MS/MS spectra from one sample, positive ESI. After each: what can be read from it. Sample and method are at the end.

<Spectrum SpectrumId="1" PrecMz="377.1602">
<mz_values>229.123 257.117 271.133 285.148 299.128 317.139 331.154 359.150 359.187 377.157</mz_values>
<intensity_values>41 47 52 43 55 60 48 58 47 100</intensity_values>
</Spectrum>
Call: Unknown. Retention time: 454 s.

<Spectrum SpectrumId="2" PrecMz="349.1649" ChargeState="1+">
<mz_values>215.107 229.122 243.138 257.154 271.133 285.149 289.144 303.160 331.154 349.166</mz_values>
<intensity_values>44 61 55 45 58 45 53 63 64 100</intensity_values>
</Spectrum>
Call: Ion C19H25O6+, likely [M+H]+ of C19H24O6; structure open. Estimated probability 0.72. Retention time: 457 s.
Peak assignments: 215.107 = C14H15O2+; 229.122 = C15H17O2+; 243.138 = C16H19O2+; 257.154 = C17H21O2+; 271.133 = C17H19O3+; 285.149 = C18H21O3+; 289.144 = C17H21O4+; 303.160 = C18H23O4+; 331.154 = C19H23O5+; 349.166 = precursor

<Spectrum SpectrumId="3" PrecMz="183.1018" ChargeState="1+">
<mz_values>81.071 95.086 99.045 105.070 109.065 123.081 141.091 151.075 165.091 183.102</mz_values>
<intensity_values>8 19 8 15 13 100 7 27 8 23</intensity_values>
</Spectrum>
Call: Ion formula C10H15O3+; adduct and structure open. Estimated probability 0.98. Retention time: 450 s.
Peak assignments: 81.071 = C6H9+; 95.086 = C7H11+; 99.045 = C5H7O2+; 105.070 = C8H9+; 109.065 = C7H9O+; 141.091 = C8H13O2+; 151.075 = C9H11O2+; 165.091 = C10H13O2+; 183.102 = precursor

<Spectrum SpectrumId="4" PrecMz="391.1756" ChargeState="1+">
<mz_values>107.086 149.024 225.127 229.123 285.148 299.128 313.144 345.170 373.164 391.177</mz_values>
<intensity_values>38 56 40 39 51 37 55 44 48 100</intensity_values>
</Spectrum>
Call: Ion C21H27O7+, likely [M+H]+ of C21H26O7; structure open. Estimated probability 0.91. Retention time: 455 s.
Peak assignments: 107.086 = C8H11+; 149.024 = C8H5O3+; 225.127 = C16H17O+; 229.123 = C15H17O2+; 285.148 = C18H21O3+; 299.128 = C18H19O4+; 313.144 = C19H21O4+; 345.170 = C20H25O5+; 373.164 = C21H25O6+; 391.177 = precursor

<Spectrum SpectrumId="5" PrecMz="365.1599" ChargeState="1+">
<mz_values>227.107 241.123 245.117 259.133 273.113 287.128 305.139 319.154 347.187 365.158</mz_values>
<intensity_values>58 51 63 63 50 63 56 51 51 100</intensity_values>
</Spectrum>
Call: No annotation. Retention time: 453 s.

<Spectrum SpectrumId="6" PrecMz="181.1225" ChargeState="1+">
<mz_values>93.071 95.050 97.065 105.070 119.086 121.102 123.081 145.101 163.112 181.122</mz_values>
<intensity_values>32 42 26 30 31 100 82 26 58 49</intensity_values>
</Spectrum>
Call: Ion formula C11H17O2+; adduct and structure open. Estimated probability 1.00. Retention time: 457 s.
Peak assignments: 93.071 = C7H9+; 95.050 = C6H7O+; 97.065 = C6H9O+; 105.070 = C8H9+; 119.086 = C9H11+; 145.101 = C11H13+; 163.112 = C11H15O+; 181.122 = precursor

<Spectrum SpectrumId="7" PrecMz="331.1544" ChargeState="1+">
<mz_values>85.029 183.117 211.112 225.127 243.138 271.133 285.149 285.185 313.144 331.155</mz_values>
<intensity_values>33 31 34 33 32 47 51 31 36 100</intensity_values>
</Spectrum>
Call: Ion formula C19H23O5+; adduct and structure open. Estimated probability 1.00. Retention time: 453 s.
Peak assignments: 85.029 = C4H5O2+; 183.117 = C14H15+; 211.112 = C15H15O+; 225.127 = C16H17O+; 243.138 = C16H19O2+; 271.133 = C17H19O3+; 285.149 = C18H21O3+; 313.144 = C19H21O4+; 331.155 = precursor

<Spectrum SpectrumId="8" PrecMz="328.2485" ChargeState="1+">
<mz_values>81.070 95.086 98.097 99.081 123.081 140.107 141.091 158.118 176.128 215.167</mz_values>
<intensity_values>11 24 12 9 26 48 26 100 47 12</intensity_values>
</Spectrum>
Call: [M+H]+ of C18H33NO4; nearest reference CC(C)CC1NC(=O)CCCCCCCC(C)OC(=O)CC1O, or a close isomer. Retention time: 457 s.
Peak assignments: 140.107 = C8H14NO+; 158.118 = C8H16NO2+; 176.128 = C8H18NO3+

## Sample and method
Listed for the study as a whole: Synechococcus, environmental samples
MS platform: Q Exactive
Sample metadata: method: Pos mode, MS2; material: marine DOM
Study: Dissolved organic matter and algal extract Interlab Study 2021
